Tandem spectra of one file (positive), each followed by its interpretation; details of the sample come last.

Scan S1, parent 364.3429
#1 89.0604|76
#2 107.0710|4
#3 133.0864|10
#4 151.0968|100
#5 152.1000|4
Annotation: Likely formula C20H42O4 ([M+NH4]+, ion C20H46NO4+). Class: Organooxygen compounds. Observed at 2.5 min.
Fragment ions: 107.0710: C4H11O3+ | 151.0968: C6H15O4+
Ranked candidates for C20H42O4 [M+NH4]+: 2-[2-(2-tetradecoxyethoxy)ethoxy]ethanol, CCCCCCCCCCCCCCOCCOCCOCCO (59%) | not listed (41%)

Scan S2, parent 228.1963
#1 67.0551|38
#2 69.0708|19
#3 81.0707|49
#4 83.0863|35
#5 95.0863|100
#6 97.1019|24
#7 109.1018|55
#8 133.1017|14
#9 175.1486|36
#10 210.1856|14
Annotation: The ion is C13H26NO2+. Observed at 2.7 min.
Fragment ions: 67.0551: C5H7+ (C8H19NO2 lost) | 69.0708: C5H9+ (C8H17NO2 lost) | 81.0707: C6H9+ (C7H17NO2 lost) | 83.0863: C6H11+ (C7H15NO2 lost) | 95.0863: C7H11+ (C6H15NO2 lost) | 97.1019: C7H13+ (C6H13NO2 lost) | 109.1018: C8H13+ (C5H13NO2 lost) | 133.1017: C10H13+ (C3H13NO2 lost) | 175.1486: C13H19+ (2 H2O + NH3 lost) | 210.1856: C13H24NO+ (H2O lost)

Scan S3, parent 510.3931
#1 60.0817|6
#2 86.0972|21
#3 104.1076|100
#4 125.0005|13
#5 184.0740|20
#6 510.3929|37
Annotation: C26H56NO6P, seen as [M+H]+: LPC O-18:0. Class: ether lysophosphatidylcholine. Observed at 2.8 min.
Fragment ions: 60.0817: C3H10N+ | 86.0972: C5H12N+ | 104.1076: C5H14NO+ | 125.0005: C2H6O4P+ | 184.0740: C5H15NO4P+ | 510.3929: precursor

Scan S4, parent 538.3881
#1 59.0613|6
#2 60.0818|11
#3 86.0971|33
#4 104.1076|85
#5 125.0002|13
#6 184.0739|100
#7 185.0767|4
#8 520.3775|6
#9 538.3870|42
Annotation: Lipid: LPC 19:0 (C27H56NO7P, [M+H]+). Observed at 2.9 min.
Fragment ions: 60.0818: C3H10N+ | 86.0971: C5H12N+ | 104.1076: C5H14NO+ | 125.0002: C2H6O4P+ | 184.0739: C5H15NO4P+ | 520.3775: C27H55NO6P+ (H2O lost) | 538.3870: precursor

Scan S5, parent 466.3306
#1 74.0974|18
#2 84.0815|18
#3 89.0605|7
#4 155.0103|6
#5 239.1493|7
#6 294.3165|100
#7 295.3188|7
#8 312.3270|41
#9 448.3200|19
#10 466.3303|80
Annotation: Likely formula C23H48NO6P ([M+H]+, ion C23H49NO6P+). Class: Glycerophospholipids. Observed at 2.9 min.
Fragment ions: 74.0974: C4H12N+ | 84.0815: C5H10N+ | 155.0103: C3H8O5P+ | 294.3165: C20H40N+ (C3H9O6P lost) | 312.3270: C20H42NO+ (C3H7O5P lost) | 448.3200: C23H47NO5P+ (H2O lost) | 466.3303: precursor

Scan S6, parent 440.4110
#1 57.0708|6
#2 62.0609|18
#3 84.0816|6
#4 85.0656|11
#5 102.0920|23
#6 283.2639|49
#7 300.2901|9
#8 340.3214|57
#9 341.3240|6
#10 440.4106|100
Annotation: Likely formula C27H53NO3 ([M+H]+, ion C27H54NO3+). Class: Fatty Acyls. Observed at 2.9 min.
Fragment ions: 57.0708: C4H9+ | 62.0609: C2H8NO+ | 84.0816: C5H10N+ | 85.0656: C5H9O+ | 102.0920: C5H12NO+ | 283.2639: C18H35O2+ (C9H19NO lost) | 300.2901: C18H38NO2+ (C9H16O lost) | 340.3214: C21H42NO2+ (C6H12O lost) | 440.4106: precursor
Ranked candidates for C27H53NO3 [M+H]+: CCCCCCCCCCCCCCCC(=O)OCCN1C(C)(C)CC(O)CC1(C)C (in silico) (20%) | not listed (80%)

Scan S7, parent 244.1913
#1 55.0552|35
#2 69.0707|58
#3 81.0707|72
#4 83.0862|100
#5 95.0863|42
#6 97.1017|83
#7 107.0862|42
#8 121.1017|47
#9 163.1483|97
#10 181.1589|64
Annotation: The ion is C13H26NO3+. Class: Fatty Acyls. Observed at 2.9 min.
Fragment ions: 55.0552: C4H7+ (C9H19NO3 lost) | 69.0707: C5H9+ (C8H17NO3 lost) | 81.0707: C6H9+ (C7H17NO3 lost) | 83.0862: C6H11+ (C7H15NO3 lost) | 95.0863: C7H11+ (C6H15NO3 lost) | 97.1017: C7H13+ (C6H13NO3 lost) | 107.0862: C8H11+ (C5H15NO3 lost) | 121.1017: C9H13+ (C4H13NO3 lost) | 163.1483: C12H19+ (CH7NO3 lost) | 181.1589: C12H21O+ (CH5NO2 lost)

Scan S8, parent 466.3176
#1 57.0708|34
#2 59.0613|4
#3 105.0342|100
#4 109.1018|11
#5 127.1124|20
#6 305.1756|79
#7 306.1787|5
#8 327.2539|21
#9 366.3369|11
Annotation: Likely formula C26H40O6 ([M+NH4]+, ion C26H44NO6+). Class: Benzene and substituted derivatives. Observed at 3.1 min.
Fragment ions: 57.0708: C4H9+ | 105.0342: C7H5O+ | 109.1018: C8H13+ | 127.1124: C8H15O+ | 305.1756: C18H25O4+ (C8H19NO2 lost) | 327.2539: C19H35O4+ (C7H9NO2 lost) | 366.3369: C23H44NO2+ (C3O4 lost)
Ranked candidates for C26H40O6 [M+NH4]+: 2,3-di(octanoyloxy)propyl benzoate, CCCCCCCC(=O)OCC(COC(=O)c1ccccc1)OC(=O)CCCCCCC (49%) | CCCCCCCC(=O)OCC(COC(=O)CCCCCCC)OC(=O)c1ccccc1 (in silico) (4%) | not listed (47%)

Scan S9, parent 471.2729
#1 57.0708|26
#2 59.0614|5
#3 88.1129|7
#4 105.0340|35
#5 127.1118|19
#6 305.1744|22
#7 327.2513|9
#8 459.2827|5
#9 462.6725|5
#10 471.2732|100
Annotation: Likely formula C26H40O6 ([M+Na]+, ion C26H40NaO6+). Class: Benzene and substituted derivatives. Observed at 3.2 min.
Fragment ions: 57.0708: C4H9+ | 105.0340: C7H5O+ | 127.1118: C8H15O+ | 305.1744: C16H26NaO4+ (C10H14O2 lost) | 471.2732: precursor
Ranked candidates for C26H40O6 [M+Na]+: 2,3-di(octanoyloxy)propyl benzoate, CCCCCCCC(=O)OCC(COC(=O)c1ccccc1)OC(=O)CCCCCCC (44%) | CCCCCCCC(=O)OCC(COC(=O)CCCCCCC)OC(=O)c1ccccc1 (in silico) (5%) | 2,3-bis(2-ethylhexanoyloxy)propyl benzoate, CCCCC(CC)C(=O)OCC(COC(=O)c1ccccc1)OC(=O)C(CC)CCCC (3%) | not listed (48%)

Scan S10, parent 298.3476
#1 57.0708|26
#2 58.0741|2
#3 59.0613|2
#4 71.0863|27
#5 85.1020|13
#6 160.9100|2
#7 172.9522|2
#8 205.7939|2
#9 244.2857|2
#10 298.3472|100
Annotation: The ion is C20H44N+. Class: Organonitrogen compounds. Observed at 3.6 min.
Fragment ions: 57.0708: C4H9+ | 71.0863: C5H11+ | 85.1020: C6H13+ | 298.3472: precursor

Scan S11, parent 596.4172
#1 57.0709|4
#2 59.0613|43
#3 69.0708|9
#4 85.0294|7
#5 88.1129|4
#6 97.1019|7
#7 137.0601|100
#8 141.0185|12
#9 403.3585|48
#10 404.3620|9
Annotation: Likely formula C33H54O8 ([M+NH4]+, ion C33H58NO8+). Observed at 3.6 min.
Fragment ions: 57.0709: C4H9+ | 69.0708: C5H9+ | 85.0294: C4H5O2+ | 97.1019: C7H13+ | 137.0601: C8H9O2+ | 141.0185: C6H5O4+ | 403.3585: C27H47O2+ (C6H11NO6 lost)

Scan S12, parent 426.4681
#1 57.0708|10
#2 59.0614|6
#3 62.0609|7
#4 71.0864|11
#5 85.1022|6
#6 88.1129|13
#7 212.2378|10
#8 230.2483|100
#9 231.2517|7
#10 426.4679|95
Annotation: The ion is C28H60NO+. Observed at 3.6 min.
Fragment ions: 57.0708: C4H9+ | 62.0609: C2H8NO+ | 71.0864: C5H11+ | 85.1022: C6H13+ | 88.1129: C5H14N+ | 212.2378: C14H30N+ | 230.2483: C14H32NO+ (C14H28 lost) | 426.4679: precursor

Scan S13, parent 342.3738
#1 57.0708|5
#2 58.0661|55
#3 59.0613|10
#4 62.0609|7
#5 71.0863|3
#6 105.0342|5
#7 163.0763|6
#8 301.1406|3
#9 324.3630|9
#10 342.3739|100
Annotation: The ion is C22H48NO+. Class: Organonitrogen compounds. Observed at 3.7 min.
Fragment ions: 57.0708: C4H9+ | 58.0661: C3H8N+ | 62.0609: C2H8NO+ | 71.0863: C5H11+ | 324.3630: C22H46N+ (H2O lost) | 342.3739: precursor

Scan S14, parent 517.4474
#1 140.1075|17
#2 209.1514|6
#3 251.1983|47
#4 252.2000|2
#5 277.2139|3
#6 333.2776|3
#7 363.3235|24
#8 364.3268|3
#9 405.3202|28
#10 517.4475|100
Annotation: No annotation. Observed at 3.8 min.

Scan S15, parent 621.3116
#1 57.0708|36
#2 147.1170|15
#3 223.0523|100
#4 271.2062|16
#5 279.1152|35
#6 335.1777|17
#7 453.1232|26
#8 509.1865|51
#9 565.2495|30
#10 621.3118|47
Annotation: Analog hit: Bis (2,4-di-tert-butylphenyl) pentaerythritol diphosphite | CC(C)(C)c1ccc(OP2OCC3(CO2)COP(Oc2ccc(C(C)(C)C)cc2C(C)(C)C)OC3)c(C(C)(C)C)c1 | [M+H]+ | delta +15.9949 | +O. Ion C33H51O7P2+, neutral C33H50O7P2. The formula is firmer than the structure. Observed at 3.9 min.
Fragment ions: 57.0708: C4H9+ | 147.1170: C11H15+ | 223.0523: C11H12O3P+ | 271.2062: C19H27O+ | 279.1152: C15H20O3P+ | 453.1232: C21H27O7P2+ (C12H24 lost) | 509.1865: C25H35O7P2+ (C8H16 lost) | 621.3118: precursor

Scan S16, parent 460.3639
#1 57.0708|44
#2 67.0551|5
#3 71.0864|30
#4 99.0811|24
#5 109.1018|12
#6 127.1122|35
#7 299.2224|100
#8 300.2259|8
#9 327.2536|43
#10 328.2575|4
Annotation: The ion is C25H50NO6+. Class: Glycerolipids. Observed at 3.9 min.
Fragment ions: 57.0708: C4H9+ | 67.0551: C5H7+ | 71.0864: C5H11+ | 99.0811: C6H11O+ | 109.1018: C8H13+ | 127.1122: C8H15O+ | 299.2224: C17H31O4+ (C8H19NO2 lost) | 327.2536: C19H35O4+ (C6H15NO2 lost)

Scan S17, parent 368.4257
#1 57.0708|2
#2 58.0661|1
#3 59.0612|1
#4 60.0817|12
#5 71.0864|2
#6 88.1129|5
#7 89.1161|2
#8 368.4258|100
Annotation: The ion is C25H54N+. Class: Organonitrogen compounds. Observed at 4.1 min.
Fragment ions: 57.0708: C4H9+ | 58.0661: C3H8N+ | 60.0817: C3H10N+ | 71.0864: C5H11+ | 88.1129: C5H14N+ | 368.4258: precursor

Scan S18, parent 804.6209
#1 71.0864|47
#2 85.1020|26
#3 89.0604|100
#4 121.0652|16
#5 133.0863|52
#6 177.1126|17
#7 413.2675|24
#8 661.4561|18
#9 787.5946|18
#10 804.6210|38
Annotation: Likely formula C44H82O11 ([M+NH4]+, ion C44H86NO11+). Class: Phenol ethers. Observed at 4.1 min.
Fragment ions: 71.0864: C5H11+ | 85.1020: C6H13+ | 121.0652: C8H9O+ | 661.4561: C35H65O11+ (C9H21N lost) | 787.5946: C44H83O11+ (NH3 lost) | 804.6210: precursor
Ranked candidates for C44H82O11 [M+NH4]+: CCCCCCCCCCCCCCCCCCc1ccc(OCCOCCOCCOCCOCCOCCOCCOCCOCCOCCO)cc1 (44%) | not listed (56%)

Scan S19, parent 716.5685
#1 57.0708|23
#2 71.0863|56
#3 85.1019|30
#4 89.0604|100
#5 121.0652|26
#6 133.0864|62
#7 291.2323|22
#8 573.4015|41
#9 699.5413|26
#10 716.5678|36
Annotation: The ion is C40H78NO9+. Class: Phenol ethers. Observed at 4.2 min.
Fragment ions: 57.0708: C4H9+ | 71.0863: C5H11+ | 85.1019: C6H13+ | 121.0652: C8H9O+ | 291.2323: C19H31O2+ | 573.4015: C31H57O9+ (C9H21N lost) | 699.5413: C40H75O9+ (NH3 lost) | 716.5678: precursor

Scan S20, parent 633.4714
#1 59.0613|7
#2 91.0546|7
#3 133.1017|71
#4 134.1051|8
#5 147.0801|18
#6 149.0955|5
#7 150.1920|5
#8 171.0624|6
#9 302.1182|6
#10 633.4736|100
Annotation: Likely formula C36H66O7 ([M+Na]+, ion C36H66NaO7+). Another ion of the same compound would help confirm this. Observed at 4.3 min.
Fragment ions: 91.0546: C7H7+ | 133.1017: C10H13+ | 149.0955: C8H14NaO+ | 633.4736: precursor

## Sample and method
Organism: Homo sapiens
Study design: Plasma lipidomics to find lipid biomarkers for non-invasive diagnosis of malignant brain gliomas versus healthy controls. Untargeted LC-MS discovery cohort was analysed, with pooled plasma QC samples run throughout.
Material: plasma
Extract: chloroform/methanol (2:1)
Method: positive mode (ESI+)
Project: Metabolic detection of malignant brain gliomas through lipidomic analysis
